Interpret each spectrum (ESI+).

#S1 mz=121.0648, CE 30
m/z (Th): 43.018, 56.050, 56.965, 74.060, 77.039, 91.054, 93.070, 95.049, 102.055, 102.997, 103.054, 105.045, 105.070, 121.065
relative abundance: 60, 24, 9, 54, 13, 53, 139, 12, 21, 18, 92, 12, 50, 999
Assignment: Peaks explained: 103.054 C8H7+, 93.070 C7H9+, 91.054 C7H7+, 43.018 C2H3O+. The ion is C8H9O+. Possibly formed in the source. Elutes at 78 s.

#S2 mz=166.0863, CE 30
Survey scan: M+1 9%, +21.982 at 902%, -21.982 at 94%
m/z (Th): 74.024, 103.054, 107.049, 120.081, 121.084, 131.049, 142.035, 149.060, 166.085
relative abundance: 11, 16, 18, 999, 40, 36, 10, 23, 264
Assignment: Assigned ions: 149.060 C9H9O2+, 131.049 C9H7O+, 120.081 C8H10N+. Putatively Phenylalanine (C9H11NO2, [M+H]+): NC(Cc1ccccc1)C(=O)O. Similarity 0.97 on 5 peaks. Elutes at 76 s.

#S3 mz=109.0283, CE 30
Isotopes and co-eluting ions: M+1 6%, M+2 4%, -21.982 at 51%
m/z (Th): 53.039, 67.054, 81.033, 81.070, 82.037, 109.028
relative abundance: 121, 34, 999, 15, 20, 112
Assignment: Assigned ions: 81.033 C5H5O+, 53.039 C4H5+. The ion is C6H5O2+. Elutes at 78 s.

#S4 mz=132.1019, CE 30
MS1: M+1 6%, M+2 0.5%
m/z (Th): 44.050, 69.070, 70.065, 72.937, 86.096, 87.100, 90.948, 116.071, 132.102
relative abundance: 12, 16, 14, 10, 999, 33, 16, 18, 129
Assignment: The ion is C6H14NO2+. Likely class: Carboxylic acids and derivatives. Elutes at 76 s.

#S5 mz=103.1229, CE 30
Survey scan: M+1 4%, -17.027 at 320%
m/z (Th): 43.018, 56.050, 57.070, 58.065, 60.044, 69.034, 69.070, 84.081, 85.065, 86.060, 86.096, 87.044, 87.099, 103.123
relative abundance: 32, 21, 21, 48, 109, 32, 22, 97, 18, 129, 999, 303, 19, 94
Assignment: Fragments: 86.096 C5H12N+, 58.065 C3H8N+. Cadaverine, NCCCCCN; C5H14N2, [M+H]+. No standard was run. Elutes at 72 s.
Candidates for C5H14N2 [M+H]+, with the chance of each: Cadaverine, NCCCCCN, p=91%; not listed, p=9%

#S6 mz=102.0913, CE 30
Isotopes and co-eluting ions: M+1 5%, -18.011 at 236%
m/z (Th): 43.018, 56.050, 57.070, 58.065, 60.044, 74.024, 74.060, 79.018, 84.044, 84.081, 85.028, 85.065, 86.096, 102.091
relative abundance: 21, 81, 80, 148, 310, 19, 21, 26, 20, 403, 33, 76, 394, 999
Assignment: Main product ions: 84.081 C5H10N+, 60.044 C2H6NO+, 58.065 C3H8N+. The ion is C5H12NO+. Elutes at 73 s.

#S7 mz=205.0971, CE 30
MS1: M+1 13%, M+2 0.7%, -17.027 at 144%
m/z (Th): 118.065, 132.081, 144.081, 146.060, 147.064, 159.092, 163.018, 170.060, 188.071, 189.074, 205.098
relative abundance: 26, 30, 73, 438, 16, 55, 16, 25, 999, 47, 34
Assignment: Fragments: 188.071 C11H10NO2+, 146.060 C9H8NO+, 144.081 C10H10N+. Level 2: Tryptophan | C11H12N2O2 | [M+H]+ | c1cccc2c(CC(N)C(=O)O)c[nH]c12 Alternative with the same formula: O=C(O)CNCc1c[nH]c2ccccc12. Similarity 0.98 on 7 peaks. Elutes at 75 s.

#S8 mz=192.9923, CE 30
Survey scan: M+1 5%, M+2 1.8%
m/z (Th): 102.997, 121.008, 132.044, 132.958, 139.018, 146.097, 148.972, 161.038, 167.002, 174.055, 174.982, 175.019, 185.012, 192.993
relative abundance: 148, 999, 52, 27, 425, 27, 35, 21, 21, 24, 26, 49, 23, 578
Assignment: Not annotated. Elutes at 76 s.

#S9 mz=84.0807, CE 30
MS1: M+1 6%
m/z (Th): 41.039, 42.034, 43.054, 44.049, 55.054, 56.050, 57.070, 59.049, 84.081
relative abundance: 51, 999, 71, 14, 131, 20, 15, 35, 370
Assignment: Peaks explained: 55.054 C4H7+, 43.054 C3H7+, 42.034 C2H4N+, 41.039 C3H5+. The ion is C5H10N+. Possibly formed in the source. Elutes at 74 s.

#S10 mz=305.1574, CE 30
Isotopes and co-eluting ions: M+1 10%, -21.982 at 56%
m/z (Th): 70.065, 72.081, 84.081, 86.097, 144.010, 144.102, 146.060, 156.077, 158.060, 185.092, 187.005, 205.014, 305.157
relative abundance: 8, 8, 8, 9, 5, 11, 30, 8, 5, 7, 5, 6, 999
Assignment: Peaks explained: 156.077 C6H10N3O2+, 144.102 C7H14NO2+, 86.097 C5H12N+, 84.081 C5H10N+, 72.081 C4H10N+, 70.065 C4H8N+. The ion is best explained as C10H21N6O5+. Elutes at 77 s.

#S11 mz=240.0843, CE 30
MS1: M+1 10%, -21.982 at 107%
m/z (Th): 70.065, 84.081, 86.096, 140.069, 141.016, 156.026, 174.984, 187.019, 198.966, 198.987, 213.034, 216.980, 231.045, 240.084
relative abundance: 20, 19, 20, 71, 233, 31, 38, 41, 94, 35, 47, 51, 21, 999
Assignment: Main product ions: 141.016 C4H6NaO4+, 140.069 C5H11NNaO2+. Likely formula C9H15NO5 ([M+Na]+, ion C9H15NNaO5+). Elutes at 76 s.
Candidates for C9H15NO5 [M+Na]+, with the chance of each: 2-(3-carboxypropanoylamino)-3-methylbutanoic acid, CC(C)C(NC(=O)CCC(=O)O)C(=O)O, p=23%; not listed, p=77%

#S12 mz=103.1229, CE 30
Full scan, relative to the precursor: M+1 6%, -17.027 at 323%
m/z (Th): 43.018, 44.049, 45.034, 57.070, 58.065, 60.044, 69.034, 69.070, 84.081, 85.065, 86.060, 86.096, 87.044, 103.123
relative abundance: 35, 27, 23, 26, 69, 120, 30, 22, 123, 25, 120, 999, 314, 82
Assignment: Fragment formulas: 86.096 C5H12N+, 58.065 C3H8N+. Cadaverine, NCCCCCN; C5H14N2, [M+H]+. No standard was run. Elutes at 78 s.
Candidates for C5H14N2 [M+H]+, with the chance of each: Cadaverine, NCCCCCN, p=91%; not listed, p=9%

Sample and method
Organism or sample type: Medicago sativa (alfalfa silage)
MS platform: Thermo Orbitrap Exploris 120
Study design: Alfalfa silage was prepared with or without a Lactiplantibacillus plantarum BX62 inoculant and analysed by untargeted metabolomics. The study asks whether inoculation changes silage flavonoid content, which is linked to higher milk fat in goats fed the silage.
Material: alfalfa silage
Treatment: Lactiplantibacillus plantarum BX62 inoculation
Method: positive mode
Sample: sample source: BX62 Silage; chromatography: Reversed phase; Phenomenex Kinetex HILIC (50 x 2.1 mm, 2.6 μm)
Title: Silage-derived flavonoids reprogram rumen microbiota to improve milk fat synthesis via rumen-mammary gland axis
